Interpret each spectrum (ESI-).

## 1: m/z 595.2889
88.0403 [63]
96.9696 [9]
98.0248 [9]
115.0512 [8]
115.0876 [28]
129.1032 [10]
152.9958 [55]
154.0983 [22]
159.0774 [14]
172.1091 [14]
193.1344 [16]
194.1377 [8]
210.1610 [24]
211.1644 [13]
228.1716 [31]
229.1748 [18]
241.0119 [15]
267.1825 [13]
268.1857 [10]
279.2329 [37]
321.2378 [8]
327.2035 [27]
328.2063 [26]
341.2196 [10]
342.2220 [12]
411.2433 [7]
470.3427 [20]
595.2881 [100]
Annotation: Lipid: LPI 18:2 (C27H49O12P, [M-H]-).
Peak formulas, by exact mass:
m/z 96.9696 H2O4P-
m/z 152.9958 C3H6O5P-
m/z 241.0119 C6H10O8P-
m/z 279.2329 C18H31O2-
m/z 327.2035 C14H31O8-
m/z 595.2881 C27H48O12P- (precursor)

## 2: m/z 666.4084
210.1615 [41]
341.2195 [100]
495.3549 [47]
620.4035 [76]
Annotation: Ion formula C33H56N5O9-; adduct and structure open. Class: Peptidomimetics.
Peak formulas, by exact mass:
m/z 210.1615 C11H20N3O-
m/z 341.2195 C16H29N4O4-
m/z 620.4035 C32H54N5O7- loss of CH2O2

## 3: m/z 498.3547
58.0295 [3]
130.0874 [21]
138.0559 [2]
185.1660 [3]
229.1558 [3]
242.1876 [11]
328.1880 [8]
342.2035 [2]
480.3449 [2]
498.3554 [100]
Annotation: Ion formula C26H48N3O6-; adduct and structure open.
Peak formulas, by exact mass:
m/z 58.0295 C2H4NO-
m/z 130.0874 C6H12NO2-
m/z 138.0559 C7H8NO2-
m/z 185.1660 C10H21N2O-
m/z 229.1558 C11H21N2O3-
m/z 242.1876 C12H24N3O2-
m/z 328.1880 C15H26N3O5-
m/z 342.2035 C16H28N3O5-
m/z 480.3449 C26H46N3O5- loss of H2O
m/z 498.3554 C26H48N3O6- (precursor)
